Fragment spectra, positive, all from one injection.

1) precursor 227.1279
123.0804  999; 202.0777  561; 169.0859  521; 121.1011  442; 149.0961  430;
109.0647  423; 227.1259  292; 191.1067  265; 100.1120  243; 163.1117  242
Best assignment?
Ion formula C12H19O4+; adduct and structure open. (p = 1.00). Retention time: 3.4 min.
Peak assignments: 109.0647 C7H9O+ | 149.0961 C10H13O+ (loss of C2H6O3) | 163.1117 C11H15O+ (loss of CH2O2 + H2O) | 169.0859 C9H13O3+ (loss of C3H6O) | 191.1067 C12H15O2+ (loss of 2 H2O) | 227.1259 C12H19O4+ (precursor)

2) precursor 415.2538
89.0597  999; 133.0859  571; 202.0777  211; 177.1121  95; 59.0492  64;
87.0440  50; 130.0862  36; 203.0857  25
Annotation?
C18H38O10, seen as [M+H]+; assigned to Nonaethylene glycol, OCCOCCOCCOCCOCCOCCOCCOCCOCCO. Class: Organooxygen compounds. (p = 0.91). Retention time: 3.5 min.
Peak assignments: 59.0492 C3H7O+ | 87.0440 C4H7O2+ | 89.0597 C4H9O2+ (*CCOCCO) | 133.0859 C6H13O3+ (*CCOCCOCCO) | 177.1121 C8H17O4+ (*CCOCCOCCOCCO)
Structure candidates for C18H38O10 [M+H]+, most likely first: Nonaethylene glycol, OCCOCCOCCOCCOCCOCCOCCOCCOCCO: 0.91 | none of these: 0.09

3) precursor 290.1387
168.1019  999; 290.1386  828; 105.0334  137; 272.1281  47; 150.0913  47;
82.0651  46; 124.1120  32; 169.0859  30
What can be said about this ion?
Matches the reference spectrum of Benzoylecgonine. Formula C16H19NO4, ion [M+H]+, structure CN1C2CCC1C(C(=O)O)C(OC(=O)c1ccccc1)C2. (Benzenoids > Benzene and substituted derivatives). Retention time: 3.7 min.
Peak assignments: 82.0651 C5H8N+ | 105.0334 C7H5O+ benzoyl | 124.1120 C8H14N+ | 150.0913 C9H12NO+ | 168.1019 C9H14NO2+ (*C1CC2CCC(C1C(=O)O)N2C) | 272.1281 C16H18NO3+ (loss of H2O) | 290.1386 C16H20NO4+ (precursor)

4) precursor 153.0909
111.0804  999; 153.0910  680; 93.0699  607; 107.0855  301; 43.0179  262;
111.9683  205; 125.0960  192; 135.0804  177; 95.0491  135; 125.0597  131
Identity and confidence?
Ion formula C9H13O2+; adduct and structure open. (p = 0.99). Retention time: 3.7 min.
Peak assignments: 43.0179 C2H3O+ | 93.0699 C7H9+ (loss of C2H4O2) | 95.0491 C6H7O+ (loss of C3H6O) | 107.0855 C8H11+ (loss of CH2O2) | 111.0804 C7H11O+ (loss of C2H2O) | 125.0597 C7H9O2+ (loss of C2H4) | 135.0804 C9H11O+ (loss of H2O) | 153.0910 C9H13O2+ (precursor)

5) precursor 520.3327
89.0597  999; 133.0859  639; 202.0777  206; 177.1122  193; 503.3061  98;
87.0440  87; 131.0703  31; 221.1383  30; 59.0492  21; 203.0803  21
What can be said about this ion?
Neutral formula C22H46O12 ([M+NH4]+); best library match undecaethylene glycol, SMILES C(COCCOCCOCCOCCOCCOCCO)OCCOCCOCCOCCO. (Organooxygen compounds). Retention time: 3.8 min.
Peak assignments: 87.0440 C4H7O2+ | 89.0597 C4H9O2+ (*CCOCCO) | 131.0703 C6H11O3+ | 133.0859 C6H13O3+ (*CCOCCOCCO) | 177.1122 C8H17O4+ (*CCOCCOCCOCCO) | 221.1383 C10H21O5+ (*CCOCCOCCOCCOCCO) | 503.3061 C22H47O12+ (loss of NH3)

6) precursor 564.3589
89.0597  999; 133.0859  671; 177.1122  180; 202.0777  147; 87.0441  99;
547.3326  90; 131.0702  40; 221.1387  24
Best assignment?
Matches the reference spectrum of dodecaethylene glycol. Formula C24H50O13, ion [M+NH4]+, structure OCCOCCOCCOCCOCCOCCOCCOCCOCCOCCOCCOCCO. (Organic oxygen compounds / Organooxygen compounds). Retention time: 4.0 min.
Peak assignments: 87.0441 C4H7O2+ | 89.0597 C4H9O2+ (*CCOCCO) | 131.0702 C6H11O3+ | 133.0859 C6H13O3+ (*CCOCCOCCO) | 177.1122 C8H17O4+ (*CCOCCOCCOCCO) | 221.1387 C10H21O5+ (*CCOCCOCCOCCOCCO) | 547.3326 C24H51O13+ (loss of NH3)

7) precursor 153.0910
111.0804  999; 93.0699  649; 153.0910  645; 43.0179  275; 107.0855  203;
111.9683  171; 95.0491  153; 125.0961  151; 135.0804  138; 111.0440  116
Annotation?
Ion formula C9H13O2+; adduct and structure open. (p = 1.00). Retention time: 4.2 min.
Peak assignments: 43.0179 C2H3O+ | 93.0699 C7H9+ (loss of C2H4O2) | 95.0491 C6H7O+ (loss of C3H6O) | 107.0855 C8H11+ (loss of CH2O2) | 111.0440 C6H7O2+ (loss of C3H6) | 111.0804 C7H11O+ (loss of C2H2O) | 135.0804 C9H11O+ (loss of H2O) | 153.0910 C9H13O2+ (precursor)

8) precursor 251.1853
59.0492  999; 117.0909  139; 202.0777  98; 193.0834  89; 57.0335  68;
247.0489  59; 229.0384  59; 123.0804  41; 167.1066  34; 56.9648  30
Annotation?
Ion C12H27O5+, likely [M+H]+ of C12H26O5; structure open. Class: Organooxygen compounds. (p = 0.93). Retention time: 4.3 min.
Peak assignments: 57.0335 C3H5O+ | 59.0492 C3H7O+ | 117.0909 C6H13O2+
Structure candidates for C12H26O5 [M+H]+, most likely first: Tetrapropylene glycol, CC(O)COC(C)COC(C)COC(C)CO: 0.48 | CC(O)COCC(C)OC(C)COCC(C)O: 0.05 | 1-[2-[2-(2-hydroxypropoxy)propoxy]propoxy]propan-2-ol, CC(O)COCC(C)OCC(C)OCC(C)O: 0.04 | CC(O)COC(C)COCC(C)OCC(C)O: 0.04 | none of these: 0.39

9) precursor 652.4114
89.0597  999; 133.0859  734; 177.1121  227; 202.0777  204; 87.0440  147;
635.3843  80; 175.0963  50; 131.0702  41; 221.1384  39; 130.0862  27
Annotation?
[M+NH4]+ of C28H58O15. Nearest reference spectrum HO-PEG14-OH, OCCOCCOCCOCCOCCOCCOCCOCCOCCOCCOCCOCCOCCOCCO; the fit is partial, so an isomer is as likely. Retention time: 4.3 min.
Peak assignments: 87.0440 C4H7O2+ | 89.0597 C4H9O2+ | 131.0702 C6H11O3+ | 133.0859 C6H13O3+ | 175.0963 C8H15O4+ | 177.1121 C8H17O4+ | 221.1384 C10H21O5+

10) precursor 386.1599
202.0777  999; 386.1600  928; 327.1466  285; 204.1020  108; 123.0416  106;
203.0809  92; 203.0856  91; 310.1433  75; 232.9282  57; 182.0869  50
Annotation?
Ion formula probably C21H24NO6+. (p = 0.58). Retention time: 4.5 min.
Peak assignments: 203.0856 C16H11+ | 204.1020 C12H14NO2+ | 310.1433 C19H20NO3+ (loss of C2H4O3) | 327.1466 C19H21NO4+• | 386.1600 C21H24NO6+ (precursor)

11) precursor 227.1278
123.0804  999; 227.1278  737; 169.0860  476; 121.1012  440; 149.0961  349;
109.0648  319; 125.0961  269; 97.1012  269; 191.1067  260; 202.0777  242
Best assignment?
Ion C12H19O4+, likely [M+H]+ of C12H18O4; structure open. (p = 0.83). Retention time: 4.6 min.
Peak assignments: 97.1012 C7H13+ | 109.0648 C7H9O+ | 149.0961 C10H13O+ (loss of C2H6O3) | 169.0860 C9H13O3+ (loss of C3H6O) | 191.1067 C12H15O2+ (loss of 2 H2O) | 227.1278 C12H19O4+ (precursor)

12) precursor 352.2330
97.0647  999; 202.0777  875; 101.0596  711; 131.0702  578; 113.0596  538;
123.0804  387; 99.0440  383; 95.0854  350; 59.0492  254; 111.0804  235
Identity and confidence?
Ion C16H34NO7+, likely [M+NH4]+ of C16H30O7; structure open. Class: Organooxygen compounds. (p = 0.94). Retention time: 4.7 min.
Peak assignments: 59.0492 C3H7O+ | 95.0854 C7H11+ | 97.0647 C6H9O+ | 99.0440 C5H7O2+ | 101.0596 C5H9O2+ | 111.0804 C7H11O+ | 113.0596 C6H9O2+ | 131.0702 C6H11O3+

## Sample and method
Instrument: Orbitrap Exploris 120
Sample: run type: blank; method: positive mode, MS2, Orbitrap Exploris 120
Data set: DOM Interlab LCMS Study - Lab 19
Repository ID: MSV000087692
